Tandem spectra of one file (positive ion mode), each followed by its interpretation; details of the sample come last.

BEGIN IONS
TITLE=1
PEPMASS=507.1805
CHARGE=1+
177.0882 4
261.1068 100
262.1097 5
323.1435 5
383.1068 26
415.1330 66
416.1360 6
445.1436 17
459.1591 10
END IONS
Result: Unknown. It comes off at 4.0 min.

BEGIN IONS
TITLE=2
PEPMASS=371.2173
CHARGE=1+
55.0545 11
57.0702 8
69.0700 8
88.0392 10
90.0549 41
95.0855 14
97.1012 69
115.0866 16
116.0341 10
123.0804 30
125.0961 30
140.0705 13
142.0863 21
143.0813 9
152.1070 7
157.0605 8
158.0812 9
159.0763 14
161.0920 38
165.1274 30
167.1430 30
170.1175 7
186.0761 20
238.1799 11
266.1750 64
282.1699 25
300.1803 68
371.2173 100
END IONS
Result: The ion is C18H31N2O6+. This ion alone may not settle the call. It comes off at 4.0 min.
Annotated peaks: 371.2173 C18H31N2O6+ precursor; 300.1803 C15H26NO5+; 282.1699 C15H24NO4+; 266.1750 C15H24NO3+; 238.1799 C14H24NO2+; 186.0761 C8H12NO4+; 170.1175 C9H16NO2+; 167.1430 C11H19O+; 165.1274 C11H17O+; 161.0920 C6H13N2O3+; 159.0763 C6H11N2O3+; 158.0812 C7H12NO3+; 157.0605 C6H9N2O3+; 152.1070 C9H14NO+; 143.0813 C6H11N2O2+; 142.0863 C7H12NO2+; 140.0705 C7H10NO2+; 125.0961 C8H13O+; 123.0804 C8H11O+; 116.0341 C4H6NO3+; 115.0866 C5H11N2O+; 97.1012 C7H13+; 95.0855 C7H11+; 90.0549 C3H8NO2+; 88.0392 C3H6NO2+; 69.0700 C5H9+; 57.0702 C4H9+; 55.0545 C4H7+

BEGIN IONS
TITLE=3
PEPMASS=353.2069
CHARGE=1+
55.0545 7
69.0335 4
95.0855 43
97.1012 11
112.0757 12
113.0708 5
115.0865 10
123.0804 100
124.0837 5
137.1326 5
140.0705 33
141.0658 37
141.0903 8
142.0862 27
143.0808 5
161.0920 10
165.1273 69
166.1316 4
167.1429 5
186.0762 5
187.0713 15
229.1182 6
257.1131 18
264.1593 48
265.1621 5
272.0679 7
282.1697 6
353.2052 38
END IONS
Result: The ion is C18H29N2O5+. It comes off at 4.1 min.
Annotated peaks: 353.2052 C18H29N2O5+ precursor; 282.1697 C15H24NO4+; 264.1593 C15H22NO3+; 257.1131 C11H17N2O5+; 229.1182 C10H17N2O4+; 187.0713 C7H11N2O4+; 186.0762 C8H12NO4+; 167.1429 C11H19O+; 165.1273 C11H17O+; 161.0920 C6H13N2O3+; 143.0808 C6H11N2O2+; 142.0862 C7H12NO2+; 141.0903 C8H13O2+; 141.0658 C6H9N2O2+; 140.0705 C7H10NO2+; 137.1326 C10H17+; 123.0804 C8H11O+; 115.0865 C5H11N2O+; 113.0708 C5H9N2O+; 112.0757 C6H10NO+; 97.1012 C7H13+; 95.0855 C7H11+; 69.0335 C4H5O+; 55.0545 C4H7+

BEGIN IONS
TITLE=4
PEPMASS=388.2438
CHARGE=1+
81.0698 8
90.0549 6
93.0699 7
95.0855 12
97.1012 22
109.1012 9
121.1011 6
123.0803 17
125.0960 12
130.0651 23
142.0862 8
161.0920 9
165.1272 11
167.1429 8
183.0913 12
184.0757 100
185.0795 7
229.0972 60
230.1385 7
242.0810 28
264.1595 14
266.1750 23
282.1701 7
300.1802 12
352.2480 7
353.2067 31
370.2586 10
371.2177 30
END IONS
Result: C18H34N3O6+ fits the precursor and fragments; [M+H]+ of C18H33N3O6. Structure not assigned. It comes off at 4.1 min.
Annotated peaks: 371.2177 C18H31N2O6+; 353.2067 C18H29N2O5+; 300.1802 C15H26NO5+; 282.1701 C15H24NO4+; 266.1750 C15H24NO3+; 264.1595 C15H22NO3+; 230.1385 C11H20NO4+; 184.0757 C12H10NO+; 183.0913 C12H11N2+; 167.1429 C11H19O+; 165.1272 C11H17O+; 161.0920 C6H13N2O3+; 142.0862 C7H12NO2+; 130.0651 C9H8N+; 125.0960 C8H13O+; 123.0803 C8H11O+; 109.1012 C8H13+; 97.1012 C7H13+; 95.0855 C7H11+; 93.0699 C7H9+; 90.0549 C3H8NO2+; 81.0698 C6H9+

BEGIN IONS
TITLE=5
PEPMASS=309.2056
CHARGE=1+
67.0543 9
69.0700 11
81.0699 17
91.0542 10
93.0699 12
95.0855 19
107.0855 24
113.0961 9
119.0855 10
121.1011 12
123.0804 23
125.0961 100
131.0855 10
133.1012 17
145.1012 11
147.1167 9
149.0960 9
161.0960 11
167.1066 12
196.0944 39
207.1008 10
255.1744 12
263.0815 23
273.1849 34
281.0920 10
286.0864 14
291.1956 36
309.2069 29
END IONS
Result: The ion is C18H29O4+. It comes off at 4.1 min.
Annotated peaks: 309.2069 C18H29O4+ precursor; 291.1956 C18H27O3+; 273.1849 C18H25O2+; 255.1744 C18H23O+; 207.1008 C12H15O3+; 167.1066 C10H15O2+; 161.0960 C11H13O+; 149.0960 C10H13O+; 147.1167 C11H15+; 145.1012 C11H13+; 133.1012 C10H13+; 131.0855 C10H11+; 125.0961 C8H13O+; 123.0804 C8H11O+; 119.0855 C9H11+; 113.0961 C7H13O+; 107.0855 C8H11+; 95.0855 C7H11+; 93.0699 C7H9+; 91.0542 C7H7+; 81.0699 C6H9+; 69.0700 C5H9+; 67.0543 C5H7+

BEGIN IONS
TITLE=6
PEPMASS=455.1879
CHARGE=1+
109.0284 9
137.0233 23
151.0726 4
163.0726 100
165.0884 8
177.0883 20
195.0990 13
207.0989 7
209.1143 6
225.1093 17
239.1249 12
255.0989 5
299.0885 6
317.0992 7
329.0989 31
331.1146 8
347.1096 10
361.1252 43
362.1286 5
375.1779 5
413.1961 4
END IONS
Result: No confident match or formula. It comes off at 4.1 min.

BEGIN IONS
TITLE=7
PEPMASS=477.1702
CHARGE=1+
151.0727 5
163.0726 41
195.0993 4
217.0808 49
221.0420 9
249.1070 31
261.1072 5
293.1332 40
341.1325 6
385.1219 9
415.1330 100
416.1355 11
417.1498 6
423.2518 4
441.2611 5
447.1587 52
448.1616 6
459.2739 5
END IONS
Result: Unknown. It comes off at 4.1 min.

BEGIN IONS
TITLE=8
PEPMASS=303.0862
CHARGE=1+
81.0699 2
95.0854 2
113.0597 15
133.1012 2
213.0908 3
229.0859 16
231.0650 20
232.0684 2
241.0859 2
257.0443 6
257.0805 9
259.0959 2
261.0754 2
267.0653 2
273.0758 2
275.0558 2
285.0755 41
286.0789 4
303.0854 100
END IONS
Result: Ion C16H15O6+, likely [M+H]+ of C16H14O6; structure open. It comes off at 4.1 min.
Annotated peaks: 303.0854 C16H15O6+ precursor; 285.0755 C16H13O5+; 275.0558 C14H11O6+; 273.0758 C15H13O5+; 267.0653 C16H11O4+; 261.0754 C14H13O5+; 259.0959 C15H15O4+; 257.0805 C15H13O4+; 257.0443 C14H9O5+; 241.0859 C15H13O3+; 231.0650 C13H11O4+; 229.0859 C14H13O3+; 213.0908 C14H13O2+; 113.0597 C6H9O2+; 81.0699 C6H9+

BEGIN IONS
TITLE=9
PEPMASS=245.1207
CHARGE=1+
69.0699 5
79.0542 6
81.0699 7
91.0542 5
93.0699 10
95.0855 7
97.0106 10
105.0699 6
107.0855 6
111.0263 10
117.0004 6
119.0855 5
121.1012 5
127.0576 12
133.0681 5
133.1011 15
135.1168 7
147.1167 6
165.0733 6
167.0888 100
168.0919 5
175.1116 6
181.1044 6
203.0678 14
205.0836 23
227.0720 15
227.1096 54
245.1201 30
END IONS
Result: The ion is C12H21O3S+. It comes off at 4.1 min.
Annotated peaks: 245.1201 C12H21O3S+ precursor; 227.1096 C12H19O2S+; 181.1044 C11H17S+; 175.1116 C12H15O+; 167.0888 C10H15S+; 165.0733 C10H13S+; 147.1167 C11H15+; 135.1168 C10H15+; 133.1011 C10H13+; 133.0681 C6H13OS+; 127.0576 C7H11S+; 119.0855 C9H11+; 117.0004 C4H5O2S+; 111.0263 C6H7S+; 107.0855 C8H11+; 105.0699 C8H9+; 97.0106 C5H5S+; 95.0855 C7H11+; 93.0699 C7H9+; 91.0542 C7H7+; 81.0699 C6H9+; 79.0542 C6H7+; 69.0699 C5H9+

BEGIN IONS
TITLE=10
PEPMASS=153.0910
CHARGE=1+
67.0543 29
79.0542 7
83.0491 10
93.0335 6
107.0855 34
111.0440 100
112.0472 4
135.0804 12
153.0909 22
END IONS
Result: The ion is C9H13O2+. It comes off at 4.1 min.
Annotated peaks: 153.0909 C9H13O2+ precursor; 135.0804 C9H11O+; 111.0440 C6H7O2+; 107.0855 C8H11+; 93.0335 C6H5O+; 83.0491 C5H7O+; 79.0542 C6H7+; 67.0543 C5H7+

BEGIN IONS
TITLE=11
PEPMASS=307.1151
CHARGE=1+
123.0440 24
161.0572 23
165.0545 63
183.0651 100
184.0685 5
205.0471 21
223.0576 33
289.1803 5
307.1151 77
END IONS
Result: The ion is C14H20NaO6+. It comes off at 4.1 min.
Annotated peaks: 307.1151 C14H20NaO6+ precursor; 223.0576 C9H12NaO5+; 205.0471 C9H10NaO4+; 183.0651 C9H11O4+; 165.0545 C9H9O3+; 161.0572 C8H10NaO2+; 123.0440 C7H7O2+

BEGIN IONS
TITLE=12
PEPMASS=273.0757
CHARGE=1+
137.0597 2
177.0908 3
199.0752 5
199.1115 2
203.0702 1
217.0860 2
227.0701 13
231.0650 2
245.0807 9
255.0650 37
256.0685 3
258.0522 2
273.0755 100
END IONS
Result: The ion is C15H13O5+. It comes off at 4.2 min.
Annotated peaks: 273.0755 C15H13O5+ precursor; 255.0650 C15H11O4+; 245.0807 C14H13O4+; 231.0650 C13H11O4+; 227.0701 C14H11O3+; 217.0860 C13H13O3+; 203.0702 C12H11O3+; 199.0752 C13H11O2+; 137.0597 C8H9O2+

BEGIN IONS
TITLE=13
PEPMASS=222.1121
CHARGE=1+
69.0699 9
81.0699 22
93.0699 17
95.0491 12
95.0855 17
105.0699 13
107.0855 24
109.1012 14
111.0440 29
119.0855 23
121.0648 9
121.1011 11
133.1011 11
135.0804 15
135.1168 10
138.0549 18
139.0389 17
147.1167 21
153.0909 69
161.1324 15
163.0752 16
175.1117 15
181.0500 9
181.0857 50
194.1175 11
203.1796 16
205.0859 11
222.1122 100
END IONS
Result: The ion is C12H16NO3+. It comes off at 4.2 min.
Annotated peaks: 222.1122 C12H16NO3+ precursor; 205.0859 C12H13O3+; 194.1175 C11H16NO2+; 181.0857 C10H13O3+; 163.0752 C10H11O2+; 153.0909 C9H13O2+; 147.1167 C11H15+; 139.0389 C7H7O3+; 138.0549 C7H8NO2+; 135.1168 C10H15+; 135.0804 C9H11O+; 133.1011 C10H13+; 121.0648 C8H9O+; 119.0855 C9H11+; 111.0440 C6H7O2+; 109.1012 C8H13+; 107.0855 C8H11+; 105.0699 C8H9+; 95.0855 C7H11+; 95.0491 C6H7O+; 93.0699 C7H9+; 81.0699 C6H9+; 69.0699 C5H9+

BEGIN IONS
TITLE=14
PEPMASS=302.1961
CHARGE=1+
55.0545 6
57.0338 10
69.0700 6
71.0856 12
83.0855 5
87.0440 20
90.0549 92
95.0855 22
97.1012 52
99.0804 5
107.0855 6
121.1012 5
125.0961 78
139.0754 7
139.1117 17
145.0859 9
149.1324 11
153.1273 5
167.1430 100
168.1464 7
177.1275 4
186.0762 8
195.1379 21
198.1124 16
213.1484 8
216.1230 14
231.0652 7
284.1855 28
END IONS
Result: Ion C15H28NO5+, likely [M+H]+ of C15H27NO5; structure open. It comes off at 4.2 min.
Annotated peaks: 284.1855 C15H26NO4+; 216.1230 C10H18NO4+; 213.1484 C12H21O3+; 198.1124 C10H16NO3+; 195.1379 C12H19O2+; 186.0762 C8H12NO4+; 177.1275 C12H17O+; 167.1430 C11H19O+; 153.1273 C10H17O+; 149.1324 C11H17+; 145.0859 C7H13O3+; 139.1117 C9H15O+; 139.0754 C8H11O2+; 125.0961 C8H13O+; 107.0855 C8H11+; 99.0804 C6H11O+; 97.1012 C7H13+; 95.0855 C7H11+; 90.0549 C3H8NO2+; 87.0440 C4H7O2+; 83.0855 C6H11+; 71.0856 C5H11+; 69.0700 C5H9+; 57.0338 C3H5O+; 55.0545 C4H7+

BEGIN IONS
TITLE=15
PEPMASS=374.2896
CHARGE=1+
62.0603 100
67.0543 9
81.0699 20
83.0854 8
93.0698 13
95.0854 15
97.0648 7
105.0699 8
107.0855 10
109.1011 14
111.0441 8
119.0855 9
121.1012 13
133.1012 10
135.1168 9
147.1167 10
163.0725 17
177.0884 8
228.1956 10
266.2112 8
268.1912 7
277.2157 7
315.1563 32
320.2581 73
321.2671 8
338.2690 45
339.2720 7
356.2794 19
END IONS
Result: Ion C20H40NO5+, likely [M+H]+ of C20H39NO5; structure open. It comes off at 4.2 min.
Annotated peaks: 356.2794 C20H38NO4+; 338.2690 C20H36NO3+; 320.2581 C20H34NO2+; 277.2157 C18H29O2+; 228.1956 C13H26NO2+; 147.1167 C11H15+; 135.1168 C10H15+; 133.1012 C10H13+; 119.0855 C9H11+; 111.0441 C6H7O2+; 109.1011 C8H13+; 107.0855 C8H11+; 105.0699 C8H9+; 97.0648 C6H9O+; 95.0854 C7H11+; 93.0698 C7H9+; 83.0854 C6H11+; 81.0699 C6H9+; 67.0543 C5H7+; 62.0603 C2H8NO+

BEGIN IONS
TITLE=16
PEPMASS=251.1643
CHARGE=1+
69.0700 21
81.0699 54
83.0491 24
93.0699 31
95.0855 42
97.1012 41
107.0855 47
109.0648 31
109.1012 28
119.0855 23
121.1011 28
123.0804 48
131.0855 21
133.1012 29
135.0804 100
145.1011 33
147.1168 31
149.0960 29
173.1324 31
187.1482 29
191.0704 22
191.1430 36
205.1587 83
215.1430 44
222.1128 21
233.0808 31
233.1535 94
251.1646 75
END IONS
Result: The ion is C15H23O3+. It comes off at 4.2 min.
Annotated peaks: 251.1646 C15H23O3+ precursor; 233.1535 C15H21O2+; 215.1430 C15H19O+; 205.1587 C14H21O+; 191.1430 C13H19O+; 187.1482 C14H19+; 173.1324 C13H17+; 149.0960 C10H13O+; 147.1168 C11H15+; 145.1011 C11H13+; 135.0804 C9H11O+; 133.1012 C10H13+; 131.0855 C10H11+; 123.0804 C8H11O+; 119.0855 C9H11+; 109.1012 C8H13+; 109.0648 C7H9O+; 107.0855 C8H11+; 97.1012 C7H13+; 95.0855 C7H11+; 93.0699 C7H9+; 83.0491 C5H7O+; 81.0699 C6H9+; 69.0700 C5H9+

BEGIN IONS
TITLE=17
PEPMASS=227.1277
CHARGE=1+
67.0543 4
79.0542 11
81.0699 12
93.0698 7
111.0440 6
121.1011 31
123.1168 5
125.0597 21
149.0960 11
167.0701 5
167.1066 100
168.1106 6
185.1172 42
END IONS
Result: The ion is C12H19O4+. It comes off at 4.2 min.
Annotated peaks: 185.1172 C10H17O3+; 167.1066 C10H15O2+; 167.0701 C9H11O3+; 149.0960 C10H13O+; 125.0597 C7H9O2+; 123.1168 C9H15+; 111.0440 C6H7O2+; 93.0698 C7H9+; 81.0699 C6H9+; 79.0542 C6H7+; 67.0543 C5H7+

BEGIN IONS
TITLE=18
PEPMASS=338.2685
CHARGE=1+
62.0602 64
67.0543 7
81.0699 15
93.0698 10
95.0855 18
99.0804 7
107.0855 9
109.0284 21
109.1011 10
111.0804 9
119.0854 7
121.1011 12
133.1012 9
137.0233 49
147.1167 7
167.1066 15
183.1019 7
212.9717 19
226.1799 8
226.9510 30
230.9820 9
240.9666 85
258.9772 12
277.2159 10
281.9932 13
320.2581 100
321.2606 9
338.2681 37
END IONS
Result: The ion is C20H36NO3+. It comes off at 4.4 min.
Annotated peaks: 338.2681 C20H36NO3+ precursor; 320.2581 C20H34NO2+; 277.2159 C18H29O2+; 226.1799 C13H24NO2+; 183.1019 C10H15O3+; 167.1066 C10H15O2+; 147.1167 C11H15+; 137.0233 C7H5O3+; 133.1012 C10H13+; 119.0854 C9H11+; 111.0804 C7H11O+; 109.1011 C8H13+; 109.0284 C6H5O2+; 107.0855 C8H11+; 99.0804 C6H11O+; 95.0855 C7H11+; 93.0698 C7H9+; 81.0699 C6H9+; 67.0543 C5H7+; 62.0602 C2H8NO+

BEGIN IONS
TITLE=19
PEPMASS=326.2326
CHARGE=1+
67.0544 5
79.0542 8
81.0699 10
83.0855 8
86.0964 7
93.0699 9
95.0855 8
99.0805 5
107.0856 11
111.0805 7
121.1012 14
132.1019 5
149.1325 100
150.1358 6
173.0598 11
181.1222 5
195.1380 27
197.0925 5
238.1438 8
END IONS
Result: The ion is C18H32NO4+. It comes off at 4.4 min.
Annotated peaks: 238.1438 C13H20NO3+; 195.1380 C12H19O2+; 181.1222 C11H17O2+; 173.0598 C11H9O2+; 149.1325 C11H17+; 132.1019 C6H14NO2+; 111.0805 C7H11O+; 107.0856 C8H11+; 99.0805 C6H11O+; 95.0855 C7H11+; 93.0699 C7H9+; 86.0964 C5H12N+; 83.0855 C6H11+; 81.0699 C6H9+; 79.0542 C6H7+; 67.0544 C5H7+

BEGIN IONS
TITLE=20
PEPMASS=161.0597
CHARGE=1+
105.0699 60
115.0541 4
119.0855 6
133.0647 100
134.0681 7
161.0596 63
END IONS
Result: The ion is C10H9O2+. It comes off at 4.5 min.
Chance of each structure for C10H8O2 [M+H]+: 9% Viburtinal, Cc1cocc2c(C=O)ccc1-2; 4% 3-methyl-1-benzofuran-7-carbaldehyde, Cc1coc2c(C=O)cccc12; 87% none of these
Annotated peaks: 161.0596 C10H9O2+ precursor; 133.0647 C9H9O+; 115.0541 C9H7+; 105.0699 C8H9+

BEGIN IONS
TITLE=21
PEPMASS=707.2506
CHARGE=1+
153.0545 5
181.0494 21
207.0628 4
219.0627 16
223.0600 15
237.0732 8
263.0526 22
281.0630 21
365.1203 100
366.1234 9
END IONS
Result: Not annotated. It comes off at 4.5 min.

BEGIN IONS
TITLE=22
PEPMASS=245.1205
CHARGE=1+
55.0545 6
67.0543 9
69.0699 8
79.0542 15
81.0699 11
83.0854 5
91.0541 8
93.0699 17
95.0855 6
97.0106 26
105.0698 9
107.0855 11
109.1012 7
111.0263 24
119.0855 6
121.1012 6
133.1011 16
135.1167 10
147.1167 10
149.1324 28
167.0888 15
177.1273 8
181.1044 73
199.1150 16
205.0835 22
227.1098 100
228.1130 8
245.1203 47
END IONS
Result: The ion is C12H21O3S+. It comes off at 4.5 min.
Annotated peaks: 245.1203 C12H21O3S+ precursor; 227.1098 C12H19O2S+; 199.1150 C11H19OS+; 181.1044 C11H17S+; 177.1273 C12H17O+; 167.0888 C10H15S+; 149.1324 C11H17+; 147.1167 C11H15+; 135.1167 C10H15+; 133.1011 C10H13+; 119.0855 C9H11+; 111.0263 C6H7S+; 109.1012 C8H13+; 107.0855 C8H11+; 105.0698 C8H9+; 97.0106 C5H5S+; 95.0855 C7H11+; 93.0699 C7H9+; 91.0541 C7H7+; 83.0854 C6H11+; 81.0699 C6H9+; 79.0542 C6H7+; 69.0699 C5H9+; 67.0543 C5H7+; 55.0545 C4H7+

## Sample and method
Source: Alternaria
Acquired on: Q Exactive
Sample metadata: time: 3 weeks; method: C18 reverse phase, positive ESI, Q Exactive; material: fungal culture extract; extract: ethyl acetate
Project: Chemical and Genetic Fungal Diversity
